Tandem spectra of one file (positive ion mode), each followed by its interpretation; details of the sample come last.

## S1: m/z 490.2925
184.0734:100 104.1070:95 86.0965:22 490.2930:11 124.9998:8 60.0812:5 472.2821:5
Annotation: Fragment formulas: 184.0734 C5H15NO4P+, 104.1070 C5H14NO+, 86.0965 C5H12N+. Fragments are those of a lysophosphatidylcholine. Mass fits LPC 16:3, C24H44NO7P, as [M+H]+. Double-bond position and branching are not determined. Observed at 314 s.

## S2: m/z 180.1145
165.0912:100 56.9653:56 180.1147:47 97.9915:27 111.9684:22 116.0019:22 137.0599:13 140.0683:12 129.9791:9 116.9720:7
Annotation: No annotation. Observed at 314 s.

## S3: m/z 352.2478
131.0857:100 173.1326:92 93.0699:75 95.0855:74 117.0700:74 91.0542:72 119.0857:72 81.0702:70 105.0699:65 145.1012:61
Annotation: Fragments: 173.1326 C13H17+, 131.0857 C10H11+, 93.0699 C7H9+. Likely formula C20H30O4 ([M+NH4]+, ion C20H34NO4+). Likely class: Fatty Acyls. Observed at 315 s.

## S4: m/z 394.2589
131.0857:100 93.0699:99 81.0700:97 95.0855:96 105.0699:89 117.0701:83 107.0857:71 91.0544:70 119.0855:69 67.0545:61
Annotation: Assigned ions: 131.0857 C10H11+, 95.0855 C7H11+, 93.0699 C7H9+, 81.0700 C6H9+. Likely formula C22H32O5 ([M+NH4]+, ion C22H36NO5+). Observed at 315 s.

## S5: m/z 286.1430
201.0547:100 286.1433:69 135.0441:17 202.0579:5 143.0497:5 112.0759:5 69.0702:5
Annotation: Assigned ions: 201.0547 C12H9O3+, 143.0497 C10H7O+, 135.0441 C8H7O2+. [M+H]+, C17H19NO3, O=C(C=CC=Cc1ccc2c(c1)OCO2)N1CCCCC1, Piperine [level 2]. Compound class: Alkaloids and derivatives. Observed at 316 s.

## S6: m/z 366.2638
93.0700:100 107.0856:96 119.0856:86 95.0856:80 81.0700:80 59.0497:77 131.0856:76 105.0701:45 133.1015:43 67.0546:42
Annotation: Assigned ions: 119.0856 C9H11+, 107.0856 C8H11+, 95.0856 C7H11+, 93.0700 C7H9+, 81.0700 C6H9+, 59.0497 C3H7O+. Ion formula C21H36NO4+; adduct and structure open. Observed at 316 s.

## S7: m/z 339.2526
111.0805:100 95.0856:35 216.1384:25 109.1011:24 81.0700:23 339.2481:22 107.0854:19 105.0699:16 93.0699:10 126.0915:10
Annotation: Likely formula C20H34O4 ([M+H]+, ion C20H35O4+). Observed at 316 s.

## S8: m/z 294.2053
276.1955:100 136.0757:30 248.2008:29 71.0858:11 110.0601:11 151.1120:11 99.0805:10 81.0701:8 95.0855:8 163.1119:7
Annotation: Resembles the [M+H-2H2O]+ spectrum of FA 18:2;O3 (m/z 293.2111); the precursor differs by +N -CH. Ion formula C17H28NO3+. The formula is firmer than the structure. Observed at 318 s.

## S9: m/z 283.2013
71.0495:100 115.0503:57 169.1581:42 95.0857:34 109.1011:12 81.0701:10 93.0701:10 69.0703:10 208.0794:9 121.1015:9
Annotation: Best ion formula, uncertain: C15H27N2O3+. Observed at 319 s.

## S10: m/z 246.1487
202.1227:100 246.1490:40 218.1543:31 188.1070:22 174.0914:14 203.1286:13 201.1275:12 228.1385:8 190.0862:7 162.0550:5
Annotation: Fragments: 218.1543 C14H20NO+, 202.1227 C13H16NO+, 188.1070 C12H14NO+. Ion formula C15H20NO2+; adduct and structure open. Observed at 319 s.

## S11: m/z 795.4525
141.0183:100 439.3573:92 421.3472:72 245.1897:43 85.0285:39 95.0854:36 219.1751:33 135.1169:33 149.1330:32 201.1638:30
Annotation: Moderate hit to Olean-12-en-28-oic acid, 3-[(3-O-beta-D-glucopyranosyl-beta-D-glucopyranuronosyl)oxy]-, (3beta)-, CC1(C)CCC2(C(=O)O)CCC3(C)C(=CCC4C5(C)CCC(OC6OC(C(=O)O)C(O)C(OC7OC(CO)C(O)C(O)C7O)C6O)C(C)(C)C5CCC43C)C2C1; C42H66O14 as [M+H]+. The formula is firmer than the structure. Ambiguous: Wedelin (CC1(C)CCC2(C(=O)OC3OC(CO)C(O)C(O)C3O)CCC3(C)C(=CCC4C5(C)CCC(OC6OC(C(=O)O)C(O)C(O)C6O)C(C)(C)C5CCC43C)C2C1) fits too. Compound class: Prenol lipids. Observed at 319 s.

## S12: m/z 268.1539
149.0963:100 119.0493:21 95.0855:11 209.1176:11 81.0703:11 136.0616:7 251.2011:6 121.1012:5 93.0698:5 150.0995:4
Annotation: Likely formula C14H18O4 ([M+NH4]+, ion C14H22NO4+). Observed at 320 s.
Candidates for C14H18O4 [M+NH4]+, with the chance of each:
- (4-acetyloxy-2,3,5,6-tetramethylphenyl) acetate, CC(=O)Oc1c(C)c(C)c(OC(C)=O)c(C)c1C (14%)
- none of these (86%)

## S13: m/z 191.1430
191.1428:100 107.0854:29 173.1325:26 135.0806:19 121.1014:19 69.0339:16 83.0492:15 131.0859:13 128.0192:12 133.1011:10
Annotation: Likely formula C13H18O ([M+H]+, ion C13H19O+). Observed at 321 s.
Candidates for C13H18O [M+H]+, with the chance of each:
- 4-[(E)-but-2-enylidene]-3,5,5-trimethylcyclohex-2-en-1-one, CC=CC=C1C(C)=CC(=O)CC1(C)C (28%)
- Damascenone, CC=CC(=O)C1=C(C)C=CCC1(C)C (26%)
- 1,5,9-trimethylbicyclo[4.3.1]deca-4,8-dien-3-one, CC1=CC(=O)CC2(C)CC1CC=C2C (4%)
- 4,8,8a-trimethyl-1,4a,5,6-tetrahydronaphthalen-2-one, CC1=CC(=O)CC2(C)C(C)=CCCC12 (4%)
- 5,5,7-trimethyl-3,4,4a,6-tetrahydronaphthalen-2-one, CC1=CC2=CC(=O)CCC2C(C)(C)C1 (3%)
- none of these (35%)

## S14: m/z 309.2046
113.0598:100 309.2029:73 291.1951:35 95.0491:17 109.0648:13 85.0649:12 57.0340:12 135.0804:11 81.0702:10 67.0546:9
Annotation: No confident match or formula. Observed at 323 s.

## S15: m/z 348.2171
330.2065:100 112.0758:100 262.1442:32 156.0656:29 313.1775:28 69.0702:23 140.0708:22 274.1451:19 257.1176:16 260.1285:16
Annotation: Fragments: 330.2065 C20H28NO3+, 262.1442 C15H20NO3+, 156.0656 C7H10NO3+, 112.0758 C6H10NO+. Ion formula C20H30NO4+; adduct and structure open. Observed at 324 s.

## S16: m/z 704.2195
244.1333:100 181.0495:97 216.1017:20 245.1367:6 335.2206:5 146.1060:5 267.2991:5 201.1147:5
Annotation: Unknown. Observed at 326 s.

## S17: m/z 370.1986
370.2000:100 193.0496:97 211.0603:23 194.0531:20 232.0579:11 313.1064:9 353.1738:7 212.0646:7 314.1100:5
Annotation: Ion formula C20H29NNaO4+; adduct and structure open. Another ion of the same compound would help confirm this. Observed at 326 s.

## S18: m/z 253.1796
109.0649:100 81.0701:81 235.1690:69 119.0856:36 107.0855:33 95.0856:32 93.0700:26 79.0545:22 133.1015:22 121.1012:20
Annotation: Fragment formulas: 235.1690 C15H23O2+, 109.0649 C7H9O+, 81.0701 C6H9+. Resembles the [M+H]+ spectrum of FA 18:3;O (m/z 295.2268); the precursor differs by -C3H6. Ion C15H25O3+, neutral C15H24O3. The scaffold is a hypothesis. Observed at 328 s.

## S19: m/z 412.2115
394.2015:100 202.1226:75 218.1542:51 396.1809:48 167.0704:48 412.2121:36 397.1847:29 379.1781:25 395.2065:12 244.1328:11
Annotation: Main product ions: 396.1809 C23H26NO5+, 394.2015 C24H28NO4+, 244.1328 C15H18NO2+, 218.1542 C14H20NO+, 202.1226 C13H16NO+, 167.0704 C9H11O3+. Ion formula C24H30NO5+; adduct and structure open. Observed at 329 s.

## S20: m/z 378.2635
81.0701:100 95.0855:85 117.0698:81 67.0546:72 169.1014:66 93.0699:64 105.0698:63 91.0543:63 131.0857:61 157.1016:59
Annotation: Likely formula C22H32O4 ([M+NH4]+, ion C22H36NO4+). Observed at 329 s.
Candidates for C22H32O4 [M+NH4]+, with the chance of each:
- Iloprost, CC#CCC(C)C(O)C=CC1C(O)CC2CC(=CCCCC(=O)O)CC21 (23%)
- none of these (77%)

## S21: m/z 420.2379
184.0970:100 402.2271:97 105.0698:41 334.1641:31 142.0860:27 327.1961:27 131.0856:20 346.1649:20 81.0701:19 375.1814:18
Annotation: Likely formula C23H33NO6 ([M+H]+, ion C23H34NO6+). Observed at 329 s.

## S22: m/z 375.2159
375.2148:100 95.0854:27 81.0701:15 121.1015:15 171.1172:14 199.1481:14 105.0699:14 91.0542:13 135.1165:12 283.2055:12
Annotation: Ion formula C22H31O5+; adduct and structure open. Observed at 330 s.

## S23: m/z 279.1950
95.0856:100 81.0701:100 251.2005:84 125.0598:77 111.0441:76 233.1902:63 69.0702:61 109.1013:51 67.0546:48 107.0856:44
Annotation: Ion formula C17H27O3+; adduct and structure open. Observed at 333 s.

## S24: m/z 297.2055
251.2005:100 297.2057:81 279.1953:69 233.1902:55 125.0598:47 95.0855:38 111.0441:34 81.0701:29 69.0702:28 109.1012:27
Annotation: Ion formula C17H29O4+; adduct and structure open. Observed at 333 s.

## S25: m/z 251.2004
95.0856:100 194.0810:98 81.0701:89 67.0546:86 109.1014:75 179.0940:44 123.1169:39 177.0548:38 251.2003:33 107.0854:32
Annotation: Ion formula C16H27O2+; adduct and structure open. Likely class: Fatty Acyls. Co-elutes with S23, which gives this ion as a fragment: possibly formed in the source. Observed at 335 s.

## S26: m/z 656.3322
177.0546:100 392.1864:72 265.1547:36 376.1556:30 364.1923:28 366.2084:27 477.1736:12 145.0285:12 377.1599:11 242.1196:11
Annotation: Unassigned. Observed at 335 s.

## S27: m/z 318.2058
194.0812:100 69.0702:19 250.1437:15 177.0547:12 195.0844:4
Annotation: Fragment formulas: 250.1437 C14H20NO3+, 194.0812 C10H12NO3+, 69.0702 C5H9+. Ion formula C19H28NO3+; adduct and structure open. Observed at 336 s.

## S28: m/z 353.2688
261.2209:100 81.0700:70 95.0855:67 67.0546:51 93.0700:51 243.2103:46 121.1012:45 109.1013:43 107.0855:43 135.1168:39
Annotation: Fragments: 261.2209 C18H29O+, 81.0700 C6H9+. [M+H]+ of MG 18:3, C21H36O4. Observed at 338 s.

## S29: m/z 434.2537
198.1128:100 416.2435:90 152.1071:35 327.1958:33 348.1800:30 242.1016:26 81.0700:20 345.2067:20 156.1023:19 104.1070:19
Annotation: Likely formula C24H35NO6 ([M+H]+, ion C24H36NO6+). Observed at 342 s.

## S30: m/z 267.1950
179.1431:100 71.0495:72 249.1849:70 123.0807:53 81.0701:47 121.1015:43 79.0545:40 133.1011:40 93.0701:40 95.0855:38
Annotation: Ion formula C16H27O3+; adduct and structure open. Observed at 346 s.
